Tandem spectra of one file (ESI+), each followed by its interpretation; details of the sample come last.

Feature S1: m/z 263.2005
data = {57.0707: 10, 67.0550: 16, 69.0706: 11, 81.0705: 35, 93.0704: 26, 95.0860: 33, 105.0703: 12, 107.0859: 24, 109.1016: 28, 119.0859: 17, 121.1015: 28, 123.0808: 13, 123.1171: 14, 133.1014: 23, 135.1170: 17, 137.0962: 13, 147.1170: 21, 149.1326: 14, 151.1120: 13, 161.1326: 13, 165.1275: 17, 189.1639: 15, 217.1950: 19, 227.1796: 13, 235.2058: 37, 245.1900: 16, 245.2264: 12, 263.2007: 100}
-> Composition C17H27O2+; not identified further. Confidence 1.00. Observed at 638 s.
Annotated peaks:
  57.0707: C4H9+
  67.0550: C5H7+ loss of C12H20O2
  69.0706: C5H9+ loss of C12H18O2
  81.0705: C6H9+ loss of C11H18O2
  93.0704: C7H9+ loss of C10H18O2
  95.0860: C7H11+ loss of C10H16O2
  105.0703: C8H9+ loss of C9H18O2
  107.0859: C8H11+ loss of C9H16O2
  109.1016: C8H13+ loss of C9H14O2
  119.0859: C9H11+ loss of C8H16O2
  121.1015: C9H13+ loss of C8H14O2
  123.0808: C8H11O+ loss of C9H16O
  123.1171: C9H15+ loss of C8H12O2
  133.1014: C10H13+ loss of C7H14O2
  135.1170: C10H15+ loss of C7H12O2
  137.0962: C9H13O+ loss of C8H14O
  147.1170: C11H15+ loss of C6H12O2
  149.1326: C11H17+ loss of C6H10O2
  151.1120: C10H15O+ loss of C7H12O
  161.1326: C12H17+ loss of C5H10O2
  165.1275: C11H17O+ loss of C6H10O
  189.1639: C14H21+ loss of C3H6O2
  217.1950: C16H25+ loss of CH2O2
  227.1796: C17H23+ loss of 2 H2O
  235.2058: C16H27O+ loss of CO
  245.1900: C17H25O+ loss of H2O
  263.2007: C17H27O2+ (precursor)

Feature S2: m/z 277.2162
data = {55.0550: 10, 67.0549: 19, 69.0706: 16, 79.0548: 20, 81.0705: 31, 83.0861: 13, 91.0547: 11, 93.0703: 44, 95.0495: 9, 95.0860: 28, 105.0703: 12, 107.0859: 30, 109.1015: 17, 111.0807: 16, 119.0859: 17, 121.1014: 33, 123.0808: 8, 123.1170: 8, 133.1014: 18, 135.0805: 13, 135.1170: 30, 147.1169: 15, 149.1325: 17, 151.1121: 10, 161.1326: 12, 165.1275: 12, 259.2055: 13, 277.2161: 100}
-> Composition C18H29O2+; not identified further. Confidence 1.00. Observed at 637 s.
Annotated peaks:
  55.0550: C4H7+
  67.0549: C5H7+
  69.0706: C5H9+
  79.0548: C6H7+ loss of C12H22O2
  81.0705: C6H9+ loss of C12H20O2
  83.0861: C6H11+ loss of C12H18O2
  91.0547: C7H7+ loss of C11H22O2
  93.0703: C7H9+ loss of C11H20O2
  95.0495: C6H7O+ loss of C12H22O
  95.0860: C7H11+ loss of C11H18O2
  105.0703: C8H9+ loss of C10H20O2
  107.0859: C8H11+ loss of C10H18O2
  109.1015: C8H13+ loss of C10H16O2
  111.0807: C7H11O+ loss of C11H18O
  119.0859: C9H11+ loss of C9H18O2
  121.1014: C9H13+ loss of C9H16O2
  123.0808: C8H11O+ loss of C10H18O
  123.1170: C9H15+ loss of C9H14O2
  133.1014: C10H13+ loss of C8H16O2
  135.0805: C9H11O+ loss of C9H18O
  135.1170: C10H15+ loss of C8H14O2
  147.1169: C11H15+ loss of C7H14O2
  149.1325: C11H17+ loss of C7H12O2
  151.1121: C10H15O+ loss of C8H14O
  161.1326: C12H17+ loss of C6H12O2
  165.1275: C11H17O+ loss of C7H12O
  259.2055: C18H27O+ loss of H2O
  277.2161: C18H29O2+ (precursor)

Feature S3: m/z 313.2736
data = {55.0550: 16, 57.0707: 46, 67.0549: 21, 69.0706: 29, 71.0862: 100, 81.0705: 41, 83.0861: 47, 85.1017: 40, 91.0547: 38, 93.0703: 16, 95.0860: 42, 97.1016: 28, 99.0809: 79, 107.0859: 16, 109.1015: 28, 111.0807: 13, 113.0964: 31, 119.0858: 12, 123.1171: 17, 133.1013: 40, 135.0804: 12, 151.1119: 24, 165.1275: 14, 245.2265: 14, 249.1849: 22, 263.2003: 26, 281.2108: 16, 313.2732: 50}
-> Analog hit: FA 18:1;O2 | [M+H-H2O]+ | delta +16.0313 | +CH4. Ion formula C19H37O3+. The formula is firmer than the structure. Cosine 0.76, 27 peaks. Observed at 635 s.
Annotated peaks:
  55.0550: C4H7+
  57.0707: C4H9+
  67.0549: C5H7+
  69.0706: C5H9+
  71.0862: C5H11+
  81.0705: C6H9+
  83.0861: C6H11+
  85.1017: C6H13+
  91.0547: C7H7+
  93.0703: C7H9+
  95.0860: C7H11+
  97.1016: C7H13+
  99.0809: C6H11O+
  107.0859: C8H11+
  109.1015: C8H13+
  111.0807: C7H11O+
  113.0964: C7H13O+
  119.0858: C9H11+ loss of C10H26O3
  123.1171: C9H15+ loss of C10H22O3
  133.1013: C10H13+ loss of C9H24O3
  151.1119: C10H15O+ loss of C9H22O2
  165.1275: C11H17O+ loss of C8H20O2
  313.2732: C19H37O3+ (precursor)

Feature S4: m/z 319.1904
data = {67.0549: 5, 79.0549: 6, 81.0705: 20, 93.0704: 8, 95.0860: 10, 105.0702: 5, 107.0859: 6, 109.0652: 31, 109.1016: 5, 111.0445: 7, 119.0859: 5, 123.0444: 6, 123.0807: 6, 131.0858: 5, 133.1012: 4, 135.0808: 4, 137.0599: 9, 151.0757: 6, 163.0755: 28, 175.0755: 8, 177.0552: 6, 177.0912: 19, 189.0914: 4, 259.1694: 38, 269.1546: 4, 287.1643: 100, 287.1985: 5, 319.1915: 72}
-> Composition C19H27O4+; not identified further. Confidence 0.99. Observed at 638 s.
Annotated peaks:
  67.0549: C5H7+
  79.0549: C6H7+
  81.0705: C6H9+
  93.0704: C7H9+
  95.0860: C7H11+
  105.0702: C8H9+
  107.0859: C8H11+
  109.0652: C7H9O+
  109.1016: C8H13+
  111.0445: C6H7O2+
  119.0859: C9H11+
  123.0444: C7H7O2+ loss of C12H20O2
  123.0807: C8H11O+ loss of C11H16O3
  131.0858: C10H11+ loss of C9H16O4
  133.1012: C10H13+ loss of C9H14O4
  135.0808: C9H11O+ loss of C10H16O3
  137.0599: C8H9O2+ loss of C11H18O2
  151.0757: C9H11O2+ loss of C10H16O2
  163.0755: C10H11O2+ loss of C9H16O2
  175.0755: C11H11O2+ loss of C8H16O2
  177.0552: C10H9O3+ loss of C9H18O
  177.0912: C11H13O2+ loss of C8H14O2
  189.0914: C12H13O2+ loss of C7H14O2
  259.1694: C17H23O2+ loss of C2H4O2
  269.1546: C18H21O2+ loss of CH6O2
  287.1643: C18H23O3+ loss of CH4O
  319.1915: C19H27O4+ (precursor)

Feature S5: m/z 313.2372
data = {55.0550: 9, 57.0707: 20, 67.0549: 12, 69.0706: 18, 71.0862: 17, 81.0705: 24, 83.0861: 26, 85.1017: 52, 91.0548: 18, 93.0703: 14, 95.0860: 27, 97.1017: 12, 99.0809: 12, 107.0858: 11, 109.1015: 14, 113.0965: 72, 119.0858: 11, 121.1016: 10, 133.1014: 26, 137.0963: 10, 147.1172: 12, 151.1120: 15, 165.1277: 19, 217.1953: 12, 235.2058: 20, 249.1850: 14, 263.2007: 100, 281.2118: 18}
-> Ion C18H33O4+, likely [M+H]+ of C18H32O4; structure open. Confidence 0.78. Observed at 638 s.
Annotated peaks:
  55.0550: C4H7+
  57.0707: C4H9+
  67.0549: C5H7+
  69.0706: C5H9+
  71.0862: C5H11+
  81.0705: C6H9+
  83.0861: C6H11+
  85.1017: C6H13+
  91.0548: C7H7+
  93.0703: C7H9+
  95.0860: C7H11+
  97.1017: C7H13+
  99.0809: C6H11O+
  107.0858: C8H11+
  109.1015: C8H13+
  113.0965: C7H13O+
  119.0858: C9H11+ loss of C9H22O4
  121.1016: C9H13+ loss of C9H20O4
  133.1014: C10H13+ loss of C8H20O4
  137.0963: C9H13O+ loss of C9H20O3
  147.1172: C11H15+ loss of C7H18O4
  151.1120: C10H15O+ loss of C8H18O3
  165.1277: C11H17O+ loss of C7H16O3
  217.1953: C16H25+ loss of C2H8O4
  235.2058: C16H27O+ loss of C2H6O3
  249.1850: C16H25O2+ loss of C2H8O2
  263.2007: C17H27O2+ loss of CH6O2
  281.2118: C17H29O3+ loss of CH4O

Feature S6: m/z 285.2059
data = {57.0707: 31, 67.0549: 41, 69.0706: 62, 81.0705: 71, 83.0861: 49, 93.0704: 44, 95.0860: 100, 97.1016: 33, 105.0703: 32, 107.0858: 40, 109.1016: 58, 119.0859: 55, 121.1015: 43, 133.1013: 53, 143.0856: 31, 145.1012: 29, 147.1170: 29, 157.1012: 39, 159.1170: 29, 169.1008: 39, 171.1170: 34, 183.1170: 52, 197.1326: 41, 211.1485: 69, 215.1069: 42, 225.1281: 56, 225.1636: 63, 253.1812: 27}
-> Composition C16H29O4+; not identified further. Confidence 1.00. Observed at 632 s.
Annotated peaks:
  57.0707: C4H9+
  67.0549: C5H7+
  69.0706: C5H9+
  81.0705: C6H9+
  83.0861: C6H11+
  93.0704: C7H9+ loss of C9H20O4
  95.0860: C7H11+ loss of C9H18O4
  97.1016: C7H13+ loss of C9H16O4
  105.0703: C8H9+ loss of C8H20O4
  107.0858: C8H11+ loss of C8H18O4
  109.1016: C8H13+ loss of C8H16O4
  119.0859: C9H11+ loss of C7H18O4
  121.1015: C9H13+ loss of C7H16O4
  133.1013: C10H13+ loss of C6H16O4
  143.0856: C11H11+ loss of C5H18O4
  145.1012: C11H13+ loss of C5H16O4
  147.1170: C11H15+ loss of C5H14O4
  169.1008: C13H13+ loss of C3H16O4
  171.1170: C13H15+ loss of C3H14O4
  183.1170: C14H15+ loss of C2H14O4
  197.1326: C15H17+ loss of CH12O4
  253.1812: C15H25O3+ loss of CH4O

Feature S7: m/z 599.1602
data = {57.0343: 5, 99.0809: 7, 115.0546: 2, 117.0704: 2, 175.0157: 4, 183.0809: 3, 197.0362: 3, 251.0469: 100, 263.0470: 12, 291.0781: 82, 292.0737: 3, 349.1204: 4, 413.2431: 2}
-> Ion C30H33O9P2+, likely [M+H]+ of C30H32O9P2; structure open. Class: Organic phosphoric acids and derivatives. Confidence 0.98. Observed at 639 s.
Structure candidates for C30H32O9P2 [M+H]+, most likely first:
  CC(COP(=O)(Oc1ccccc1)Oc1ccccc1)OC(C)COP(=O)(Oc1ccccc1)Oc1ccccc1 (0.11)
  O=P(OCCCOCCCOP(=O)(Oc1ccccc1)Oc1ccccc1)(Oc1ccccc1)Oc1ccccc1 (in silico) (0.06)
  CC(COCC(C)OP(=O)(Oc1ccccc1)Oc1ccccc1)OP(=O)(Oc1ccccc1)Oc1ccccc1 (in silico) (0.04)
  other (0.79)
Annotated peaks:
  57.0343: C3H5O+
  99.0809: C6H11O+
  251.0469: C12H12O4P+
  263.0470: C13H12O4P+
  291.0781: C15H16O4P+
  349.1204: C18H22O5P+

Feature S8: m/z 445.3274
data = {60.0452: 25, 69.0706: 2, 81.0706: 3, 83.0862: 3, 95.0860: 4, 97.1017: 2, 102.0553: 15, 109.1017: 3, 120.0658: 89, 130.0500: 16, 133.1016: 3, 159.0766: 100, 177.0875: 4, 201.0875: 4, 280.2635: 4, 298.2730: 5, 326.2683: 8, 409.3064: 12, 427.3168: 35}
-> Ion C23H45N2O6+, likely [M+H]+ of C23H44N2O6; structure open. Class: Carboxylic acids and derivatives. Confidence 0.99. Observed at 633 s.
Annotated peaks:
  60.0452: C2H6NO+
  102.0553: C4H8NO2+
  120.0658: C4H10NO3+
  130.0500: C5H8NO3+
  159.0766: C6H11N2O3+
  201.0875: C8H13N2O4+
  409.3064: C23H41N2O4+ loss of 2 H2O
  427.3168: C23H43N2O5+ loss of H2O

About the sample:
Source given for the study: dissolved organic matter
Instrument: Q Exactive Plus
Preparation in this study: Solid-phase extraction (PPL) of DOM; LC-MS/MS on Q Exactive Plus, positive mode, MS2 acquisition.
Material: dissolved organic matter, PPL extract
Title: NIOZ data for DOM interlaboratory study
